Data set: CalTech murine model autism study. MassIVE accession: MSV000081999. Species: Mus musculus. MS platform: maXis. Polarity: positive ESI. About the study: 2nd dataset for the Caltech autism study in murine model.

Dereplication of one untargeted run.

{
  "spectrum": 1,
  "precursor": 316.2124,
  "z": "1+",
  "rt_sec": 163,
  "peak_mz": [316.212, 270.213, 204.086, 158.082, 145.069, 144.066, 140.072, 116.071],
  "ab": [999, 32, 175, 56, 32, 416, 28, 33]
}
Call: C16H30NO5+; most likely C16H29NO5 as [M+H]+. No structure assigned. Class: Carboxylic acids and derivatives.
Peak assignments: 116.071 C5H10NO2+ | 140.072 C7H10NO2+ (loss of C9H20O3) | 144.066 C6H10NO3+ (loss of C10H20O2) | 158.082 C7H12NO3+ (loss of C9H18O2) | 204.086 C8H14NO5+ (loss of C8H16) | 316.212 C16H30NO5+ (precursor)

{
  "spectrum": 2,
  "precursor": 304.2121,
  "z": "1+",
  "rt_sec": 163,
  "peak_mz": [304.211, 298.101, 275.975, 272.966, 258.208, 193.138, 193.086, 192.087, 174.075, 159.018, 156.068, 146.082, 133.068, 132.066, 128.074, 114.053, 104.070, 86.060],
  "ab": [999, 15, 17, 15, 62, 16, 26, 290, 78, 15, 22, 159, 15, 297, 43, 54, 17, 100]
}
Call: C15H30NO5+; most likely C15H29NO5 as [M+H]+. No structure assigned. Class: Carboxylic acids and derivatives.
Peak assignments: 86.060 C4H8NO+ | 104.070 C4H10NO2+ | 132.066 C5H10NO3+ (loss of C10H20O2) | 146.082 C6H12NO3+ (loss of C9H18O2) | 174.075 C7H12NO4+ (loss of C8H18O) | 192.087 C7H14NO5+ (loss of C8H16) | 258.208 C14H28NO3+ (loss of CH2O2) | 304.211 C15H30NO5+ (precursor)

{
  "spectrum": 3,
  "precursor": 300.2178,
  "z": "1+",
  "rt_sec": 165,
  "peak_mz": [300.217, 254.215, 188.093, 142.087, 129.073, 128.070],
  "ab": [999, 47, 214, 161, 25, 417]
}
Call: C16H30NO4+; most likely C16H29NO4 as [M+H]+. No structure assigned. Class: Carboxylic acids and derivatives.
Peak assignments: 128.070 C6H10NO2+ (loss of C10H20O2) | 142.087 C7H12NO2+ (loss of C9H18O2) | 300.217 C16H30NO4+ (precursor)
Structure candidates for C16H29NO4 [M+H]+, most likely first: 4-(2-ethylhexoxy)-4-oxo-2-pyrrolidin-1-ylbutanoic acid, CCCCC(CC)COC(=O)CC(C(=O)O)N1CCCC1 (0.22) | CCCCC(CC)COC(=O)CCN1CCCC1C(=O)O (in silico) (0.08) | something else (0.70)

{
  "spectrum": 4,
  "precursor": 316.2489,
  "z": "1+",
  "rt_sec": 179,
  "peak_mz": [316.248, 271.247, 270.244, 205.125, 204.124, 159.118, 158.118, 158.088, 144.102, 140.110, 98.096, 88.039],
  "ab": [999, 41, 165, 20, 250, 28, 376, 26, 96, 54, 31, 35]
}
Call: Composition C17H34NO4+; not identified further. Class: Carboxylic acids and derivatives.
Peak assignments: 88.039 C3H6NO2+ | 98.096 C6H12N+ | 144.102 C7H14NO2+ (loss of C10H20O2) | 158.118 C8H16NO2+ (loss of C9H18O2) | 204.124 C9H18NO4+ (loss of C8H16) | 270.244 C16H32NO2+ (loss of CH2O2) | 316.248 C17H34NO4+ (precursor)

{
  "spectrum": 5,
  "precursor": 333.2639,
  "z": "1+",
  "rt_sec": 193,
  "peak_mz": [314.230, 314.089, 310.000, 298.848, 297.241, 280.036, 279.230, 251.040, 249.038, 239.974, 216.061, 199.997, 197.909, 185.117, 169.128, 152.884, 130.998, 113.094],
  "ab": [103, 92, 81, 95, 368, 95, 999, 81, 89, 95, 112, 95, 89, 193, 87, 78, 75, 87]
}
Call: Composition C18H37O5+; not identified further. Class: Fatty Acyls.
Peak assignments: 279.230 C18H31O2+ (loss of 3 H2O) | 297.241 C18H33O3+ (loss of 2 H2O)
Structure candidates for C18H36O5 [M+H]+, most likely first: Isophloionolic acid, O=C(O)CCCCCCCC(O)C(O)CCCCCCCCO (0.08) | 9,10,12-trihydroxyoctadecanoic acid, CCCCCCC(O)CC(O)C(O)CCCCCCCC(=O)O (0.06) | 9,10,13-trihydroxystearic acid, CCCCCC(O)CCC(O)C(O)CCCCCCCC(=O)O (0.06) | something else (0.80)

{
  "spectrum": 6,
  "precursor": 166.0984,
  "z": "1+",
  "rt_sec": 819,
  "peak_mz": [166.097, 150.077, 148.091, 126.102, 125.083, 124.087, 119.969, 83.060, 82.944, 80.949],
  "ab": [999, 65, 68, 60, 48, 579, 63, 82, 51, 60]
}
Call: C8H12N3O+; most likely C8H11N3O as [M+H]+. No structure assigned.
Peak assignments: 83.060 C4H7N2+ (loss of C4H5NO) | 124.087 C6H10N3+ (loss of C2H2O) | 166.097 C8H12N3O+ (precursor)
Structure candidates for C8H11N3O [M+H]+, most likely first: N-(4,6-dimethylpyrimidin-2-yl)acetamide, CC(=O)Nc1nc(C)cc(C)n1 (0.06) | 1-(4,6-dimethyl-1,3,5-triazin-2-yl)propan-2-one, CC(=O)Cc1nc(C)nc(C)n1 (0.05) | CC(=O)Nc1cnc(C)nc1C (in silico) (0.03) | N-(2,5-dimethylpyrimidin-4-yl)acetamide, CC(=O)Nc1nc(C)ncc1C (in silico) (0.03) | something else (0.83)
